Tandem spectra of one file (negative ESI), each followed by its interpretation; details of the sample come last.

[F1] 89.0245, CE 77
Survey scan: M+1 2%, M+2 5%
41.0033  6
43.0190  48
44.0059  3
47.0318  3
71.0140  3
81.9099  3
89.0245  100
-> Ion formula C3H5O3-; adduct and structure open. It comes off at 6.5 min.
Assigned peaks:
m/z 41.0033 C2HO- (loss of CH4O2)
m/z 43.0190 C2H3O- (loss of CH2O2)
m/z 71.0140 C3H3O2- (loss of H2O)
m/z 89.0245 precursor

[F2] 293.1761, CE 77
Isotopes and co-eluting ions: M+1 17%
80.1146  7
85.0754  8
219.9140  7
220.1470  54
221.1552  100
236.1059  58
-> Formula only (level 4): C15H22O2, [M+CH3COO]-. It comes off at 6.5 min.
Assigned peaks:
m/z 220.1470 C14H20O2-•
m/z 221.1552 C14H21O2- (loss of C3H4O2)
m/z 236.1059 C13H16O4-•

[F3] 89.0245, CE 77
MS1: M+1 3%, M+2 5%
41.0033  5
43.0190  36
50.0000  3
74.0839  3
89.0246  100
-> Ion formula C3H5O3-; adduct and structure open. It comes off at 6.5 min.
Assigned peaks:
m/z 41.0033 C2HO- (loss of CH4O2)
m/z 43.0190 C2H3O- (loss of CH2O2)
m/z 89.0246 precursor

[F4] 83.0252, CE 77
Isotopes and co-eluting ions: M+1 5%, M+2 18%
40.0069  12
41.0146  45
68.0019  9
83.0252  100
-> C3H3N2O-; most likely C3H4N2O as [M-H]-. No structure assigned. It comes off at 6.5 min.
Assigned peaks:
m/z 68.0019 C2N2O-•
m/z 83.0252 precursor
Possible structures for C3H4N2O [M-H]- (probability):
N-cyanoacetamide, CC(=O)NC#N, p=0.43
none of these, p=0.57

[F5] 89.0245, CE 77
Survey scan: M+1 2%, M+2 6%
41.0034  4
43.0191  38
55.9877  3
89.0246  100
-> Ion formula C3H5O3-; adduct and structure open. It comes off at 6.6 min.
Assigned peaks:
m/z 41.0034 C2HO- (loss of CH4O2)
m/z 43.0191 C2H3O- (loss of CH2O2)
m/z 89.0246 precursor

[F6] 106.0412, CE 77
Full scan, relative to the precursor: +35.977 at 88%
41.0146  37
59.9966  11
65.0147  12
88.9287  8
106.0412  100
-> C5H4N3-; most likely C5H5N3 as [M-H]-. No structure assigned. It comes off at 6.6 min.
Assigned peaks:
m/z 65.0147 C3HN2- (loss of C2H3N)
m/z 106.0412 precursor

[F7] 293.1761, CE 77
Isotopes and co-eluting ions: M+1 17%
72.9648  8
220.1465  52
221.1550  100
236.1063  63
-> C17H25O4-; most likely C17H26O4 as [M-H]-. No structure assigned. It comes off at 6.7 min.
Assigned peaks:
m/z 220.1465 C14H20O2-•
m/z 221.1550 C14H21O2- (loss of C3H4O2)
m/z 236.1063 C13H16O4-•
Possible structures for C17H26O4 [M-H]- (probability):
CC(C)(C)C1=CC(O)(CCC(=O)O)C=C(C(C)(C)C)C1=O, p=0.36
CCOC(=O)C1=CC(O)(C(C)(C)C)C(=O)C(C(C)(C)C)=C1, p=0.04
(3,5-ditert-butyl-4-hydroxyphenyl) 3-hydroxypropanoate, CC(C)(C)c1cc(OC(=O)CCO)cc(C(C)(C)C)c1O, p=0.04
none of these, p=0.56

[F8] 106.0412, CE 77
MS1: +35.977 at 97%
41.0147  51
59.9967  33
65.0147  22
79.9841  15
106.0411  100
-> C5H4N3-; most likely C5H5N3 as [M-H]-. No structure assigned. It comes off at 6.7 min.
Assigned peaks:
m/z 65.0147 C3HN2- (loss of C2H3N)
m/z 106.0411 precursor

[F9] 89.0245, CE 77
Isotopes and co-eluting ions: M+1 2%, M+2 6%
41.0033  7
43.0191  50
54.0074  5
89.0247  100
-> Ion formula C3H5O3-; adduct and structure open. It comes off at 6.7 min.
Assigned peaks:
m/z 41.0033 C2HO- (loss of CH4O2)
m/z 43.0191 C2H3O- (loss of CH2O2)
m/z 89.0247 precursor

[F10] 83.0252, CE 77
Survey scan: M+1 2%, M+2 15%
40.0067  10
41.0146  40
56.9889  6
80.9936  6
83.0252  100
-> Ion formula C3H3N2O-; adduct and structure open. It comes off at 6.7 min.
Possible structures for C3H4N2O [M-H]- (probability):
1,3-Dihydroimidazol-2-one, O=c1[nH]cc[nH]1, p=0.28
4H-1,3-oxazol-5-imine, N=C1CN=CO1, p=0.06
Cyanoacetamide, N#CCC(N)=O, p=0.04
none of these, p=0.62

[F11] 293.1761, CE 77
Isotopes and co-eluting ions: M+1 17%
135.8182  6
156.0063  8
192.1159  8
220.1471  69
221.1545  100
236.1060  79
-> The ion is best explained as C17H25O4-. It comes off at 6.8 min.
Assigned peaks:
m/z 220.1471 C14H20O2-•
m/z 221.1545 C14H21O2- (loss of C3H4O2)
m/z 236.1060 C13H16O4-•

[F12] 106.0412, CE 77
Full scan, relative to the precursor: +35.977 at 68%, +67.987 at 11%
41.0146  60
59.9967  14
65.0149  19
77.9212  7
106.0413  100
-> C5H4N3-; most likely C5H5N3 as [M-H]-. No structure assigned. It comes off at 6.8 min.
Assigned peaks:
m/z 65.0149 C3HN2- (loss of C2H3N)
m/z 106.0413 precursor

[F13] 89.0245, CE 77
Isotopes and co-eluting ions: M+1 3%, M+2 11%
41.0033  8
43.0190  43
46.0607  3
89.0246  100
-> Ion formula C3H5O3-; adduct and structure open. It comes off at 6.8 min.
Assigned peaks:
m/z 41.0033 C2HO- (loss of CH4O2)
m/z 43.0190 C2H3O- (loss of CH2O2)
m/z 89.0246 precursor

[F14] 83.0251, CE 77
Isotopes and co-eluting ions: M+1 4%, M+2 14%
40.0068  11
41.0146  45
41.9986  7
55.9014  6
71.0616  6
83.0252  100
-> C3H3N2O-; most likely C3H4N2O as [M-H]-. No structure assigned. It comes off at 6.8 min.
Assigned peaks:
m/z 41.9986 CNO- (loss of C2H3N)
m/z 83.0252 precursor
Possible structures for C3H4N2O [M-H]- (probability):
N-cyanoacetamide, CC(=O)NC#N, p=0.20
none of these, p=0.80

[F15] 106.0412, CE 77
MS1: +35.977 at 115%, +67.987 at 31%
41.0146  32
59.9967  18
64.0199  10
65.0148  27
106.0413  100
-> Ion formula C5H4N3-; adduct and structure open. It comes off at 6.8 min.
Assigned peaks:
m/z 64.0199 C4H2N- (loss of CH2N2)
m/z 65.0148 C3HN2- (loss of C2H3N)
m/z 106.0413 precursor

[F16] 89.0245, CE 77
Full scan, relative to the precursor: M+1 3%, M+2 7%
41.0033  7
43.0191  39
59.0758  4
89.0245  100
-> Ion formula C3H5O3-; adduct and structure open. It comes off at 6.8 min.
Assigned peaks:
m/z 41.0033 C2HO- (loss of CH4O2)
m/z 43.0191 C2H3O- (loss of CH2O2)
m/z 89.0245 precursor

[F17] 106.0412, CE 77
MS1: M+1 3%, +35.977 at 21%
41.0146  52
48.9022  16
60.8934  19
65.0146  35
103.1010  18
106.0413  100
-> C5H4N3-; most likely C5H5N3 as [M-H]-. No structure assigned. It comes off at 6.9 min.
Assigned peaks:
m/z 65.0146 C3HN2- (loss of C2H3N)
m/z 106.0413 precursor

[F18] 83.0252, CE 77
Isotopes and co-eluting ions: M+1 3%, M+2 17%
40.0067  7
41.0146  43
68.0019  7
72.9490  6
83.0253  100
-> C3H3N2O-; most likely C3H4N2O as [M-H]-. No structure assigned. It comes off at 6.9 min.
Assigned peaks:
m/z 68.0019 C2N2O-•
m/z 83.0253 precursor
Possible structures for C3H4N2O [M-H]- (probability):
N-cyanoacetamide, CC(=O)NC#N, p=0.43
none of these, p=0.57

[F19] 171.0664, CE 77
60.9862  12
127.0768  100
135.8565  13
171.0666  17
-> C8H11O4-; most likely C8H12O4 as [M-H]-. No structure assigned. It comes off at 7.0 min.
Assigned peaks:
m/z 127.0768 C7H11O2- (loss of CO2)
m/z 171.0666 precursor
Possible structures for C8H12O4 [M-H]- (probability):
1,4-Cyclohexanedicarboxylic acid, O=C(O)C1CCC(C(=O)O)CC1, p=0.32
none of these, p=0.68

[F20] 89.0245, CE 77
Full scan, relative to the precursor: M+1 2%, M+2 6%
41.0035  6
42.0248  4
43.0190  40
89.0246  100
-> Ion formula C3H5O3-; adduct and structure open. It comes off at 7.0 min.
Assigned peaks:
m/z 41.0035 C2HO- (loss of CH4O2)
m/z 43.0190 C2H3O- (loss of CH2O2)
m/z 89.0246 precursor

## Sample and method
Acquired on: Thermo Orbitrap Exploris 240
Sample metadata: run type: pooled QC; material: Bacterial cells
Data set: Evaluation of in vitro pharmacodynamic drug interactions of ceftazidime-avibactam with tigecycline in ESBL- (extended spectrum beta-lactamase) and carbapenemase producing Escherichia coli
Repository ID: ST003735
